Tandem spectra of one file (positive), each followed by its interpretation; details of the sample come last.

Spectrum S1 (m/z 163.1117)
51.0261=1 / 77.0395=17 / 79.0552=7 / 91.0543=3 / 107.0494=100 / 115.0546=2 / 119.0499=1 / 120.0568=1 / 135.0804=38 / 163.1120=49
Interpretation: Composition C11H15O+; not identified further. RT = 0.6 min.
Peak assignments: 163.1120 = C11H15O+ (precursor) | 135.0804 = C9H11O+ loss of C2H4 | 107.0494 = C7H7O+ loss of C4H8

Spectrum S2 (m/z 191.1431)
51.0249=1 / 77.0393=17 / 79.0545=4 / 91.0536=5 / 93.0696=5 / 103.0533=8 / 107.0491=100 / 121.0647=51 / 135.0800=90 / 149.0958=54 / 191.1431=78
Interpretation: Composition C13H19O+; not identified further. RT = 0.7 min.
Peak assignments: 191.1431 = C13H19O+ (precursor) | 149.0958 = C10H13O+ loss of C3H6 | 135.0800 = C9H11O+ loss of C4H8 | 121.0647 = C8H9O+ loss of C5H10 | 107.0491 = C7H7O+ loss of C6H12 | 103.0533 = C8H7+ loss of C5H12O | 93.0696 = C7H9+ loss of C6H10O | 91.0536 = C7H7+ | 77.0393 = C6H5+

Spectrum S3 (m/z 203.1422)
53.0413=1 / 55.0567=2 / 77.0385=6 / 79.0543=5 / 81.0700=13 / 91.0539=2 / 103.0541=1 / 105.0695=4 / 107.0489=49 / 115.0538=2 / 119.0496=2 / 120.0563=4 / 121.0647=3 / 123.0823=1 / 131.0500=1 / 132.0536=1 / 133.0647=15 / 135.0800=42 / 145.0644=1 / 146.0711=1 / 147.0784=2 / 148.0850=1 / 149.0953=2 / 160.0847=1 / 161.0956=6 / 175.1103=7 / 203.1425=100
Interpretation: Composition C14H19O+; not identified further. RT = 0.8 min.
Peak assignments: 203.1425 = C14H19O+ (precursor) | 175.1103 = C12H15O+ loss of C2H4 | 161.0956 = C11H13O+ loss of C3H6 | 135.0800 = C9H11O+ loss of C5H8 | 133.0647 = C9H9O+ loss of C5H10 | 121.0647 = C8H9O+ loss of C6H10 | 107.0489 = C7H7O+ loss of C7H12 | 105.0695 = C8H9+ loss of C6H10O | 81.0700 = C6H9+ | 79.0543 = C6H7+ | 77.0385 = C6H5+

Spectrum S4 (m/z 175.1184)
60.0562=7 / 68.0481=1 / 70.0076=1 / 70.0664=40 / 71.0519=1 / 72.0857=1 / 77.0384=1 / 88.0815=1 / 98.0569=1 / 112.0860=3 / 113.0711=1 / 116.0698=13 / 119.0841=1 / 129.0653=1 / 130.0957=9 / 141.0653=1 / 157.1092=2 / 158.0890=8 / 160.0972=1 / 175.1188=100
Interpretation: [M+H]+, C6H14N4O2, C(CCNC(=N)N)C(N)C(=O)O, Arginine [level 2]. Compound class: Organic acids and derivatives / Carboxylic acids and derivatives. RT = 0.9 min.
Peak assignments: 175.1188 = C6H15N4O2+ (precursor) | 116.0698 = C5H10NO2+ (piece *CCCC(N)C(=O)O) | 113.0711 = C5H9N2O+ loss of CH6N2O | 112.0860 = C5H10N3+ loss of CH5NO2

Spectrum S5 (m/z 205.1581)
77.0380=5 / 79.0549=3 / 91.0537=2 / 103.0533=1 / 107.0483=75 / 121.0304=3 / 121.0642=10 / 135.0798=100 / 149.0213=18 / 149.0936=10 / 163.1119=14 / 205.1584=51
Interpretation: Composition C14H21O+; not identified further. RT = 0.9 min.
Peak assignments: 205.1584 = C14H21O+ (precursor) | 163.1119 = C11H15O+ loss of C3H6 | 135.0798 = C9H11O+ loss of C5H10 | 121.0642 = C8H9O+ loss of C6H12 | 107.0483 = C7H7O+ loss of C7H14 | 77.0380 = C6H5+

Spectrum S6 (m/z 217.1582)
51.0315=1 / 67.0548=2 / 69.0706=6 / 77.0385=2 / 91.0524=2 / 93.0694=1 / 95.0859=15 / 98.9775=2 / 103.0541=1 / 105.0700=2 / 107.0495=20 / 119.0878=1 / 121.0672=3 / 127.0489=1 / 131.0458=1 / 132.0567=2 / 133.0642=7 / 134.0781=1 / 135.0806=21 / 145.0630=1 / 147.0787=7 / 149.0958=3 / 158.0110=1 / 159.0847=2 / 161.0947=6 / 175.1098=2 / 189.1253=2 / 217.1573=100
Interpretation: Composition C15H21O+; not identified further. RT = 0.9 min.
Peak assignments: 217.1573 = C15H21O+ (precursor) | 149.0958 = C10H13O+ loss of C5H8 | 135.0806 = C9H11O+ loss of C6H10 | 133.0642 = C9H9O+ loss of C6H12 | 107.0495 = C7H7O+ | 105.0700 = C8H9+ | 103.0541 = C8H7+ | 95.0859 = C7H11+ | 93.0694 = C7H9+ | 77.0385 = C6H5+ | 69.0706 = C5H9+ | 67.0548 = C5H7+

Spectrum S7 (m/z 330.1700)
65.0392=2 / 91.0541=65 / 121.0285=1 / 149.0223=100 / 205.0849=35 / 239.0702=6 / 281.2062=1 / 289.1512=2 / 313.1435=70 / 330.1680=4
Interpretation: [M+NH4]+ of C19H20O4: Benzyl butyl phthalate, CCCCOC(=O)c1ccccc1C(=O)OCc1ccccc1, or an isomer much like it. Likely class: Benzene and substituted derivatives. RT = 1.1 min.
Peak assignments: 330.1680 = C19H24NO4+ (precursor) | 313.1435 = C19H21O4+ loss of NH3 | 205.0849 = C12H13O3+ | 149.0223 = C8H5O3+ | 91.0541 = C7H7+
Structure candidates for C19H20O4 [M+NH4]+, most likely first: Benzyl butyl phthalate, CCCCOC(=O)c1ccccc1C(=O)OCc1ccccc1, p=99% | something else, p=1%

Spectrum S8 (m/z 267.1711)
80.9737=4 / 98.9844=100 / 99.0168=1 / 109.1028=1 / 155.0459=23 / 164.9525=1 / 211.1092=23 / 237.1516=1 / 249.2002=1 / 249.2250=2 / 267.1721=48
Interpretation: C12H27O4P, seen as [M+H]+; assigned to Tributyl phosphate, CCCCOP(=O)(OCCCC)OCCCC. Likely class: Organic phosphoric acids and derivatives. RT = 1.1 min.
Peak assignments: 267.1721 = C12H28O4P+ (precursor) | 211.1092 = C8H20O4P+ (piece *OP(=O)(OCCCC)OCCCC) | 155.0459 = C4H12O4P+ | 98.9844 = H4O4P+ | 80.9737 = H2O3P+
Structure candidates for C12H27O4P [M+H]+, most likely first: Tributyl phosphate, CCCCOP(=O)(OCCCC)OCCCC, p=92% | something else, p=8%

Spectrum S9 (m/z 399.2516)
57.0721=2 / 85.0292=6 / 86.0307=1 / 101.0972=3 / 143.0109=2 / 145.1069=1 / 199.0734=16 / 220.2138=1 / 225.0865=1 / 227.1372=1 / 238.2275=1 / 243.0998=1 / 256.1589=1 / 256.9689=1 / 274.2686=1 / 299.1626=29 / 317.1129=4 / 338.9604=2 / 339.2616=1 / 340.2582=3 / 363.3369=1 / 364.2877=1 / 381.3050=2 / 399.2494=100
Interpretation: C18H39O7P, seen as [M+H]+; assigned to Tri(butoxyethyl)phosphate, CCCCOCCOP(=O)(OCCOCCCC)OCCOCCCC. Likely class: Organic phosphoric acids and derivatives. RT = 1.1 min.
Peak assignments: 399.2494 = C18H40O7P+ (precursor) | 299.1626 = C12H28O6P+ (piece *OP(=O)(OCCOCCCC)OCCOCCCC) | 199.0734 = C6H16O5P+ | 143.0109 = C2H8O5P+ | 85.0292 = C4H5O2+
Structure candidates for C18H39O7P [M+H]+, most likely first: Tri(butoxyethyl)phosphate, CCCCOCCOP(=O)(OCCOCCCC)OCCOCCCC, p=93% | something else, p=7%

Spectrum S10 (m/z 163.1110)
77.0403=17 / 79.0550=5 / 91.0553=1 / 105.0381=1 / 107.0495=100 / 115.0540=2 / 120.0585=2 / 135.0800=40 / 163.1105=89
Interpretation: Composition C11H15O+; not identified further. RT = 1.3 min.
Peak assignments: 163.1105 = C11H15O+ (precursor) | 135.0800 = C9H11O+ loss of C2H4 | 107.0495 = C7H7O+ loss of C4H8 | 79.0550 = C6H7+ loss of C5H8O

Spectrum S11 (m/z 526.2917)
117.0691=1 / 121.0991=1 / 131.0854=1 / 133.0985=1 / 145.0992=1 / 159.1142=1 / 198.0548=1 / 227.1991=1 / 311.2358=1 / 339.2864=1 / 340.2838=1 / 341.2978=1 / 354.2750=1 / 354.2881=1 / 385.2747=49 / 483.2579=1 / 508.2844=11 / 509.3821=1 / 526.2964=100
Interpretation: Lipid: LPE 22:6 (C27H44NO7P, [M+H]+). RT = 1.4 min.
Peak assignments: 526.2964 = C27H45NO7P+ (precursor) | 508.2844 = C27H43NO6P+ loss of H2O | 385.2747 = C25H37O3+

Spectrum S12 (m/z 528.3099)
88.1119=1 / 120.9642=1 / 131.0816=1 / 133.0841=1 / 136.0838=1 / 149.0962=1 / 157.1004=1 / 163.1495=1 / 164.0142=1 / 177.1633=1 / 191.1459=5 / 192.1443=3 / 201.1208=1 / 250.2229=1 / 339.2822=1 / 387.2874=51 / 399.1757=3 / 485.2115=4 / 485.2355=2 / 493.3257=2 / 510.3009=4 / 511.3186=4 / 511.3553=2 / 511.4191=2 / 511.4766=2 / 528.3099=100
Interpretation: [M+H]+ of LPE 22:5, C27H46NO7P (rule-based lipid annotation). RT = 1.5 min.
Peak assignments: 528.3099 = C27H47NO7P+ (precursor) | 387.2874 = C25H39O3+

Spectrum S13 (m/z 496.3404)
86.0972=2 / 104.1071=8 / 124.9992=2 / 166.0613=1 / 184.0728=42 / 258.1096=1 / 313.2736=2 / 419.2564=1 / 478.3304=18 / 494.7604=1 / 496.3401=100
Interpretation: LPC 16:0, C24H50NO7P, [M+H]+; lysophosphatidylcholine by its class-specific fragments. Branching and the place of the chain on the backbone are not determined. RT = 1.6 min.
Peak assignments: 496.3401 = C24H51NO7P+ (precursor) | 478.3304 = C24H49NO6P+ loss of H2O | 313.2736 = C19H37O3+ | 184.0728 = C5H15NO4P+ | 124.9992 = C2H6O4P+ | 104.1071 = C5H14NO+

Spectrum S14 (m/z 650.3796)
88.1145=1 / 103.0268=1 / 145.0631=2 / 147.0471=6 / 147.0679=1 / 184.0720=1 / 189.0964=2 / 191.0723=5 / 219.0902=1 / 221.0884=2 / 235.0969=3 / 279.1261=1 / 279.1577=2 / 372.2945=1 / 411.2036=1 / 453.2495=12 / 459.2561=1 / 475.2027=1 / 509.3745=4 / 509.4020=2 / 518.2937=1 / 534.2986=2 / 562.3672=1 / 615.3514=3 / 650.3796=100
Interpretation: Unknown. RT = 1.6 min

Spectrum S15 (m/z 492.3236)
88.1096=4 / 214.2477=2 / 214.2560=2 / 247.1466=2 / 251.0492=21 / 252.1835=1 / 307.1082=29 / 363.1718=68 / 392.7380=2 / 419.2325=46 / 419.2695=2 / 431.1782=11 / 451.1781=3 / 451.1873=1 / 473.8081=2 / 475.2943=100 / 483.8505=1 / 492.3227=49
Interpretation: Likely formula C28H43O4P ([M+NH4]+, ion C28H47NO4P+). Likely class: Organic phosphoric acids and derivatives. RT = 1.7 min.
Peak assignments: 492.3227 = C28H47NO4P+ (precursor) | 475.2943 = C28H44O4P+ loss of NH3 | 419.2325 = C24H36O4P+ loss of C4H11N | 363.1718 = C20H28O4P+ | 307.1082 = C16H20O4P+
Structure candidates for C28H43O4P [M+NH4]+, most likely first: bis(2,4-ditert-butylphenyl) hydrogen phosphate, CC(C)(C)c1ccc(OP(=O)(O)Oc2ccc(C(C)(C)C)cc2C(C)(C)C)c(C(C)(C)C)c1, p=42% | something else, p=58%

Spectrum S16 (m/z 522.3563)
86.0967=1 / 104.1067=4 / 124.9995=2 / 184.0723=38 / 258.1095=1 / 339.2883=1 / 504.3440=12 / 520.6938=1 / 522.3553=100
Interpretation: LPC 18:1, C26H52NO7P, [M+H]+; lysophosphatidylcholine by its class-specific fragments. Double-bond position and branching are not determined. RT = 1.7 min.
Peak assignments: 522.3553 = C26H53NO7P+ (precursor) | 504.3440 = C26H51NO6P+ loss of H2O | 184.0723 = C5H15NO4P+ | 124.9995 = C2H6O4P+ | 104.1067 = C5H14NO+

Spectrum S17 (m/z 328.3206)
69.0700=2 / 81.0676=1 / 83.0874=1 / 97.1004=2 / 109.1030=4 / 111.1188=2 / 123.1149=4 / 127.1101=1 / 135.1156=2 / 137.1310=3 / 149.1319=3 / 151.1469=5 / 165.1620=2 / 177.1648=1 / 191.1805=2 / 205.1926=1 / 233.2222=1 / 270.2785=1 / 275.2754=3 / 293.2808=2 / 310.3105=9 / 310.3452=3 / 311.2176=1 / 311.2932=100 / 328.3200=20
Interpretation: Composition C20H42NO2+; not identified further. RT = 1.7 min.
Peak assignments: 328.3200 = C20H42NO2+ (precursor) | 311.2932 = C20H39O2+ loss of NH3 | 310.3105 = C20H40NO+ loss of H2O | 151.1469 = C11H19+

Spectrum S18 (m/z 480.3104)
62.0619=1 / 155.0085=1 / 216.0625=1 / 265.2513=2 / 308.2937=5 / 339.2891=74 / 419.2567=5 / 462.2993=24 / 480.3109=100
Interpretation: Lipid: LPE 18:1 (C23H46NO7P, [M+H]+). RT = 1.9 min.
Peak assignments: 480.3109 = C23H47NO7P+ (precursor) | 462.2993 = C23H45NO6P+ loss of H2O | 419.2567 = C21H40O6P+ loss of C2H7NO | 339.2891 = C21H39O3+ | 308.2937 = C20H38NO+

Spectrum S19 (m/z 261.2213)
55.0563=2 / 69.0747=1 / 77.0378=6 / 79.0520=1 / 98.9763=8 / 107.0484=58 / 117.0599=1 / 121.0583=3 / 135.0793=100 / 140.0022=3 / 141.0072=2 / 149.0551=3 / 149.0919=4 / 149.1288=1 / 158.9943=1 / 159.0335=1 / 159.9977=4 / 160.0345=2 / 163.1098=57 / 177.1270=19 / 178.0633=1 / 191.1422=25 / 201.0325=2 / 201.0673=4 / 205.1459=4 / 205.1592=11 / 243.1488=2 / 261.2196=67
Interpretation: Composition C18H29O+; not identified further. RT = 1.9 min.
Peak assignments: 261.2196 = C18H29O+ (precursor) | 205.1592 = C14H21O+ loss of C4H8 | 191.1422 = C13H19O+ loss of C5H10 | 177.1270 = C12H17O+ loss of C6H12 | 135.0793 = C9H11O+ | 107.0484 = C7H7O+ | 77.0378 = C6H5+

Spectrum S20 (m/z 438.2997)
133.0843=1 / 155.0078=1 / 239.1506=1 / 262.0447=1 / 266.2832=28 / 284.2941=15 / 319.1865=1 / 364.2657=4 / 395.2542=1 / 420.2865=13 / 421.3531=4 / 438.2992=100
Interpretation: [M+H]+ of LPE O-16:1, C21H44NO6P. RT = 1.9 min.
Peak assignments: 438.2992 = C21H45NO6P+ (precursor) | 420.2865 = C21H43NO5P+ loss of H2O | 395.2542 = C19H40O6P+ loss of C2H5N | 284.2941 = C18H38NO+ | 266.2832 = C18H36N+

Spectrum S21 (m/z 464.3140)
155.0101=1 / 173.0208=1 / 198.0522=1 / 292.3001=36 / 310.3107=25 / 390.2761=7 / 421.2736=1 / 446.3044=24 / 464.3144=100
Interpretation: [M+H]+ of LPE O-18:2, C23H46NO6P. RT = 2.2 min.
Peak assignments: 464.3144 = C23H47NO6P+ (precursor) | 446.3044 = C23H45NO5P+ loss of H2O | 390.2761 = C20H41NO4P+ loss of C3H6O2 | 310.3107 = C20H40NO+ | 292.3001 = C20H38N+

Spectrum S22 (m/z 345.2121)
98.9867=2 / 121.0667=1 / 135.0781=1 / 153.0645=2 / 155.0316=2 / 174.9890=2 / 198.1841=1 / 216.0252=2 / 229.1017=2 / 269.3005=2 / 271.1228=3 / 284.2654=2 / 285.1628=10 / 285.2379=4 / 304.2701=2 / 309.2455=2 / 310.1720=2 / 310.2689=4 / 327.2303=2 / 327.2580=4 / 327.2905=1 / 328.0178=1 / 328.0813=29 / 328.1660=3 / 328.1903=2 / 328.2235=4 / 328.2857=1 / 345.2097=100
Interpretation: No confident match or formula. RT = 2.2 min

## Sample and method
Organism: Mus musculus
Treatment: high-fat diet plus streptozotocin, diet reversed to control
Strain: C57BL/6
Time: 24 weeks of age
Material: dorsal root ganglia
Title: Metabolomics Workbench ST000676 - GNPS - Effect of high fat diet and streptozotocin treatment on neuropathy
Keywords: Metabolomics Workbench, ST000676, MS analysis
